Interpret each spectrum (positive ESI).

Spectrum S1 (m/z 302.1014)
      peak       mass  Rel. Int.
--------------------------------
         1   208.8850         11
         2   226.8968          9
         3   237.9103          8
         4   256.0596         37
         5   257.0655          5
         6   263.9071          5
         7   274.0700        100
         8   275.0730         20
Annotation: Ion C16H16NO5+, likely [M+H]+ of C16H15NO5; structure open. RT 4.0 min.
Annotated peaks: m/z 256.0596 C14H10NO4+ (loss of C2H6O) | m/z 274.0700 C14H12NO5+ (loss of C2H4)
Ranked candidates for C16H15NO5 [M+H]+: CCOC(=O)c1cn2c3c(cc(OC)cc3c1=O)C(=O)CC2, p=13% | CCOC(=O)c1cn2c(cc1=O)-c1cc(O)c(O)cc1CC2, p=12% | something else, p=75%

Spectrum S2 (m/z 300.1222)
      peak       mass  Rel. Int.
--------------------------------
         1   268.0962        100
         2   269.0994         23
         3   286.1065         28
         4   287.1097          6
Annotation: Ion C17H18NO4+, likely [M+H]+ of C17H17NO4; structure open. Class: Coumarins and derivatives. RT 4.2 min.
Annotated peaks: m/z 268.0962 C16H14NO3+ (loss of CH4O) | m/z 286.1065 C16H16NO4+ (loss of CH2)
Ranked candidates for C17H17NO4 [M+H]+: COC(=O)c1cc2cc3c4c(c2oc1=O)CCCN4CCC3 (in silico), p=20% | something else, p=80%

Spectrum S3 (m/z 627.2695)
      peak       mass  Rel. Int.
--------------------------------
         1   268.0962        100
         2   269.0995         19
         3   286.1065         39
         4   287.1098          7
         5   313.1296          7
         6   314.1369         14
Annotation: Composition C36H39N2O8+; not identified further. Class: Coumarins and derivatives. RT 4.6 min.
Annotated peaks: m/z 268.0962 C16H14NO3+ | m/z 286.1065 C16H16NO4+ | m/z 313.1296 C15H21O7+ | m/z 314.1369 C18H20NO4+
Ranked candidates for C18H19NO4 [2M+H]+: Coumarin 314, CCOC(=O)c1cc2cc3c4c(c2oc1=O)CCCN4CCC3, p=30% | something else, p=70%

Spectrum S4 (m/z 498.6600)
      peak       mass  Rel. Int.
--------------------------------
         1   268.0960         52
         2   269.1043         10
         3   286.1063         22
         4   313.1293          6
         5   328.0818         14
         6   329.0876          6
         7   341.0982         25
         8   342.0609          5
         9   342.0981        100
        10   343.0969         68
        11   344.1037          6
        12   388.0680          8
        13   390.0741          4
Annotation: Unassigned. RT 4.6 min.

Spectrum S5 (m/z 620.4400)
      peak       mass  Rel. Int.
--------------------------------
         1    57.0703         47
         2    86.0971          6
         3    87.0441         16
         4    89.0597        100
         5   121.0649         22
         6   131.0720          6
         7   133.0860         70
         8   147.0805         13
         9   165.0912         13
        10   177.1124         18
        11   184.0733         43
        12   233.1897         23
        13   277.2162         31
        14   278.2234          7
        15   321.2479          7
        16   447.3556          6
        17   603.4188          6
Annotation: Level 4: C32H62NO10+. RT 5.2 min.
Annotated peaks: m/z 57.0703 C4H9+ | m/z 86.0971 C5H12N+ | m/z 87.0441 C4H7O2+ | m/z 89.0597 C4H9O2+ | m/z 121.0649 C8H9O+ | m/z 133.0860 C6H13O3+ | m/z 147.0805 C10H11O+ | m/z 165.0912 C10H13O2+ | m/z 177.1124 C8H17O4+ | m/z 184.0733 C9H12O4+• | m/z 233.1897 C16H25O+ | m/z 277.2162 C18H29O2+

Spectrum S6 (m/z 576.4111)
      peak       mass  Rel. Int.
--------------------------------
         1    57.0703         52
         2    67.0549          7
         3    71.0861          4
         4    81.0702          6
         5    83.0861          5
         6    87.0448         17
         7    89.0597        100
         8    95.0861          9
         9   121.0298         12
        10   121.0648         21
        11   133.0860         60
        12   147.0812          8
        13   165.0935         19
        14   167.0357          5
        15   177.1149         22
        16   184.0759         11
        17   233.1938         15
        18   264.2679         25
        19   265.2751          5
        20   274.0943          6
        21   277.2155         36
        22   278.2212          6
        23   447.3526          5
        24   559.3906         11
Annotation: Composition C30H58NO9+; not identified further. RT 5.2 min.
Annotated peaks: m/z 57.0703 C4H9+ | m/z 67.0549 C5H7+ | m/z 71.0861 C5H11+ | m/z 81.0702 C6H9+ | m/z 83.0861 C6H11+ | m/z 87.0448 C4H7O2+ | m/z 89.0597 C4H9O2+ | m/z 95.0861 C7H11+ | m/z 121.0648 C8H9O+ | m/z 133.0860 C6H13O3+ | m/z 147.0812 C10H11O+ | m/z 177.1149 C11H15NO+• | m/z 184.0759 C12H10NO+ | m/z 264.2679 C18H34N+ | m/z 277.2155 C18H29O2+

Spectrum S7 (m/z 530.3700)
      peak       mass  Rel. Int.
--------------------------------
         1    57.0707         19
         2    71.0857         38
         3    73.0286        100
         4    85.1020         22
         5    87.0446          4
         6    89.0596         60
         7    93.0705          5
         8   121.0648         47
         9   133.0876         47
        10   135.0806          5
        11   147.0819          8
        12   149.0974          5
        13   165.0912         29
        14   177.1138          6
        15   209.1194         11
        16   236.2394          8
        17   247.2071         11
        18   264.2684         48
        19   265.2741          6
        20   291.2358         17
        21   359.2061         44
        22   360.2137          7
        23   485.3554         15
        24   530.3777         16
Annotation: Composition C28H52NO8+; not identified further. RT 5.5 min.
Annotated peaks: m/z 57.0707 C4H9+ | m/z 71.0857 C5H11+ | m/z 73.0286 C3H5O2+ | m/z 85.1020 C6H13+ | m/z 87.0446 C4H7O2+ | m/z 93.0705 C7H9+ | m/z 121.0648 C8H9O+ | m/z 135.0806 C9H11O+ | m/z 165.0912 C10H13O2+ | m/z 209.1194 C15H15N+• | m/z 247.2071 C17H27O+ | m/z 264.2684 C18H34N+ | m/z 359.2061 C18H31O7+

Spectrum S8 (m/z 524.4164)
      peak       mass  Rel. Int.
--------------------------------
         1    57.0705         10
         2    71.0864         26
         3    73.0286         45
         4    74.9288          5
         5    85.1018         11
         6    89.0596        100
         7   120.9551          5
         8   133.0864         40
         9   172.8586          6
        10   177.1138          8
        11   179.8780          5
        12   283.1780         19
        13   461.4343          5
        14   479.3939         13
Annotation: Ion C27H58NO8+, likely [M+NH4]+ of C27H54O8; structure open. Class: Carboxylic acids and derivatives. RT 5.7 min.
Annotated peaks: m/z 57.0705 C4H9+ | m/z 71.0864 C5H11+ | m/z 73.0286 C3H5O2+ | m/z 85.1018 C6H13+ | m/z 283.1780 C15H25NO4+• | m/z 479.3939 C26H55O7+ (loss of CH3NO)
Ranked candidates for C27H54O8 [M+NH4]+: CCCCCCCCCCCCCCOCCOCCOCCOCCOCCOCCOC=O (in silico), p=14% | something else, p=86%

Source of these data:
Acquired on: Q Exactive
Preparation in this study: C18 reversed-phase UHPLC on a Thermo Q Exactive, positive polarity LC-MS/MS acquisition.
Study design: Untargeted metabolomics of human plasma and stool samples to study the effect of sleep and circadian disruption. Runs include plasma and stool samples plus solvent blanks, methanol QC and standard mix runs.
Run type: standard
Method: C18 RP-UHPLC, positive mode, Q Exactive
Title: ONR HumanStudy
